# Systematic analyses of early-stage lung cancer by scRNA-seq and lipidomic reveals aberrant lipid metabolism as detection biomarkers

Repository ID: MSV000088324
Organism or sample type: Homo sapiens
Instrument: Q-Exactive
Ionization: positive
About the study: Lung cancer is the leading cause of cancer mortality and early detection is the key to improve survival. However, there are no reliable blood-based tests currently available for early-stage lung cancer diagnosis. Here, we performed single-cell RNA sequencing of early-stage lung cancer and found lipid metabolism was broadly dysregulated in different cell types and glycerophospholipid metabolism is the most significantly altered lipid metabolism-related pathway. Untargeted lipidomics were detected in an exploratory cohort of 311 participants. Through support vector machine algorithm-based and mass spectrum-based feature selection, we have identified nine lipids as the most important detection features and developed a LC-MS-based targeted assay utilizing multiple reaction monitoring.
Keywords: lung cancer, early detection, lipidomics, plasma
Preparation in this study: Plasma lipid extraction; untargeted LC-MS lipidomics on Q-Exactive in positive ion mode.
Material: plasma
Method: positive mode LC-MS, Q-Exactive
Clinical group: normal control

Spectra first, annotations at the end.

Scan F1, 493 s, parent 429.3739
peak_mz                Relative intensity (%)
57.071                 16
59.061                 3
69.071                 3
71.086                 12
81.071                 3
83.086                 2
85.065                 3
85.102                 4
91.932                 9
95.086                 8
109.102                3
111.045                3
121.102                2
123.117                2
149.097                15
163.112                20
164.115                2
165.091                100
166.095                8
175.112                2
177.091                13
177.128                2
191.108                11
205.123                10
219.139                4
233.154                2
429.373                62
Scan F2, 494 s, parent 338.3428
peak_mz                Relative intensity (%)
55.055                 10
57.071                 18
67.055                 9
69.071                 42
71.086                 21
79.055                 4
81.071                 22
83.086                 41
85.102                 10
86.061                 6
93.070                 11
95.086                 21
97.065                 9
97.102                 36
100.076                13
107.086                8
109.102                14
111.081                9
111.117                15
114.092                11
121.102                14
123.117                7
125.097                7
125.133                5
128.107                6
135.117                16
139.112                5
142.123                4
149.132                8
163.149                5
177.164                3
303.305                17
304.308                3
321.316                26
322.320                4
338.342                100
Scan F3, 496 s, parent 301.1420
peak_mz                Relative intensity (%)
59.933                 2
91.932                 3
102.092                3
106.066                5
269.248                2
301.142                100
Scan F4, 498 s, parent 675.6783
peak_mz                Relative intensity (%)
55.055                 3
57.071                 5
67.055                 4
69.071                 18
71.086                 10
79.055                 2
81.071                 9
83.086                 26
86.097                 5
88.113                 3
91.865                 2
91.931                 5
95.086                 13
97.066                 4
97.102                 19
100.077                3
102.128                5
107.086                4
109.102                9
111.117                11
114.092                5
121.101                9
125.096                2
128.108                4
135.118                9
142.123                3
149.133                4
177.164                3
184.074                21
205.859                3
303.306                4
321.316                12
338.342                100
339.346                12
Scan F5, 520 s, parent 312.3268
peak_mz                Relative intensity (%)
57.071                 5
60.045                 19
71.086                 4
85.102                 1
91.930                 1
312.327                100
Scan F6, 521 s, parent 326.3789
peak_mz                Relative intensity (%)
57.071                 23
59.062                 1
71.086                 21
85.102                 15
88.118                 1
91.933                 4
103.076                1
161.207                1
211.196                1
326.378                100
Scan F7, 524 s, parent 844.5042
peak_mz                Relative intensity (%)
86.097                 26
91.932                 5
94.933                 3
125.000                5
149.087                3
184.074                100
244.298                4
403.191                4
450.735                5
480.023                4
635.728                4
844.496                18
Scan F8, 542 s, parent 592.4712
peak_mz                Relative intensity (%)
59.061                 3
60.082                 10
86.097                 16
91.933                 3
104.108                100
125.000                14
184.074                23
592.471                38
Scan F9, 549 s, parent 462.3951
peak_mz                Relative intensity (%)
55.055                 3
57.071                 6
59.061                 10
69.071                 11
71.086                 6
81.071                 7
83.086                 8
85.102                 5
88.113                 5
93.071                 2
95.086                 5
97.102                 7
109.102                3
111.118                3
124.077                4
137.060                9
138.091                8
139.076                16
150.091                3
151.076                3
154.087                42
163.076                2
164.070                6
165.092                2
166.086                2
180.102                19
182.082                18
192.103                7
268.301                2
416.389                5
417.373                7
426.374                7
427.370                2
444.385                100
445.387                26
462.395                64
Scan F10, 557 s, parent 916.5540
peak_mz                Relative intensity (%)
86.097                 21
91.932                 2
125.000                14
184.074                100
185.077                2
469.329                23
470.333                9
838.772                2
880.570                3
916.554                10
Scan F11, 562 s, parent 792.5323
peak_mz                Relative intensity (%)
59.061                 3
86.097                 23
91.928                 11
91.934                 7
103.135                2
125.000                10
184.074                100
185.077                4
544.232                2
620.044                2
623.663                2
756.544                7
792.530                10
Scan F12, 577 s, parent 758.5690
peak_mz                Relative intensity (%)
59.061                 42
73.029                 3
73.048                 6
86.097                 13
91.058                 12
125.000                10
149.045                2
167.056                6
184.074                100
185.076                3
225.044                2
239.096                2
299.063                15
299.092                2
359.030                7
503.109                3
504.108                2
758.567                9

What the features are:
F1 (429.3739): Composition C29H49O2+; not identified further. Likely class: Prenol lipids.
Structure candidates, most likely first: Cc1c(C)c2c(c(C)c1O)C=CC(C)(CCCC(C)CCCC(C)CCCC(C)C)O2 as [M+H]+: 0.12; Tocopherylquinone, CC1=C(C)C(=O)C(CCC(C)(O)CCCC(C)CCCC(C)CCCC(C)C)=C(C)C1=O as [M+H-H2O]+: 0.09; Cc1c(C)c2c(c(C)c1O)CCC(C)(CCCC(C)CCCC(C)CCCC(C)(C)O)O2 as [M+H-H2O]+: 0.04; 13-hydroxy-alpha-tocopherol, Cc1c(C)c2c(c(C)c1O)CCC(C)(CCCC(C)CCCC(C)CCCC(C)CO)O2 as [M+H-H2O]+: 0.03; something else: 0.72
Peaks: 429.373 precursor; 219.139 C14H19O2+; 205.123 C13H17O2+; 191.108 C12H15O2+; 177.091 C11H13O2+; 165.091 C10H13O2+; 163.112 C11H15O+; 149.097 C10H13O+; 95.086 C7H11+; 71.086 C5H11+; 57.071 C4H9+
F2 (338.3428): FA 22:1 amide, C22H43NO, [M+H]+ (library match). Compound class: fatty acid amide.
Peaks: 338.342 precursor; 321.316 C22H41O+ loss of NH3; 303.305 C22H39+ loss of H2O + NH3; 177.164 C13H21+; 163.149 C12H19+; 149.132 C11H17+; 142.123 C8H16NO+; 139.112 C9H15O+; 135.117 C10H15+; 128.107 C7H14NO+; 125.133 C9H17+; 125.097 C8H13O+; 123.117 C9H15+; 121.102 C9H13+; 114.092 C6H12NO+; 111.117 C8H15+; 111.081 C7H11O+; 109.102 C8H13+; 107.086 C8H11+; 100.076 C5H10NO+; 97.102 C7H13+; 97.065 C6H9O+; 95.086 C7H11+; 93.070 C7H9+; 86.061 C4H8NO+; 85.102 C6H13+; 83.086 C6H11+; 81.071 C6H9+; 79.055 C6H7+; 71.086 C5H11+; 69.071 C5H9+; 67.055 C5H7+; 57.071 C4H9+; 55.055 C4H7+
F3 (301.1420): No confident match or formula.
F4 (675.6783): Composition C44H87N2O2+; not identified further.
Peaks: 338.342 C22H44NO+; 321.316 C22H41O+; 303.306 C22H39+; 149.133 C11H17+; 135.118 C10H15+; 121.101 C9H13+; 114.092 C6H12NO+; 111.117 C8H15+; 109.102 C8H13+; 102.128 C6H16N+; 97.102 C7H13+; 95.086 C7H11+; 86.097 C5H12N+; 83.086 C6H11+; 81.071 C6H9+; 71.086 C5H11+; 69.071 C5H9+; 57.071 C4H9+
F5 (312.3268): Likely formula C20H41NO ([M+H]+, ion C20H42NO+).
Structure candidates for C20H41NO [M+H]+, most likely first: N-octadecylacetamide, CCCCCCCCCCCCCCCCCCNC(C)=O: 0.56; something else: 0.44
Peaks: 312.327 precursor; 85.102 C6H13+; 71.086 C5H11+; 60.045 C2H6NO+; 57.071 C4H9+
F6 (326.3789): Composition C22H48N+; not identified further. Likely class: Organonitrogen compounds.
Peaks: 326.378 precursor; 85.102 C6H13+; 71.086 C5H11+; 57.071 C4H9+
F7 (844.5042): Unknown.
F8 (592.4712): Lipid LPC O-24:1 (C32H66NO6P, [M+H]+); chains and positions are not fixed.
Peaks: 592.471 precursor; 125.000 C2H6O4P+; 104.108 C5H14NO+; 86.097 C5H12N+; 60.082 C3H10N+
F9 (462.3951): Composition C29H52NO3+; not identified further.
Peaks: 462.395 precursor; 444.385 C29H50NO2+ loss of H2O; 426.374 C29H48NO+ loss of 2 H2O; 417.373 C28H49O2+ loss of CH3NO; 416.389 C28H50NO+ loss of CH2O2; 192.103 C11H14NO2+; 182.082 C9H12NO3+; 180.102 C10H14NO2+; 164.070 C9H10NO2+; 154.087 C8H12NO2+; 139.076 C8H11O2+; 138.091 C8H12NO+; 137.060 C8H9O2+; 97.102 C7H13+; 95.086 C7H11+; 88.113 C5H14N+; 85.102 C6H13+; 83.086 C6H11+; 81.071 C6H9+; 71.086 C5H11+; 69.071 C5H9+; 57.071 C4H9+
F10 (916.5540): Not annotated.
F11 (792.5323): No confident match or formula.
F12 (758.5690): [M+H]+ of PC 34:2, C42H80NO8P (rule-based lipid annotation). Sum composition; the individual chains are not resolved.
Peaks: 758.567 precursor; 125.000 C2H6O4P+; 86.097 C5H12N+
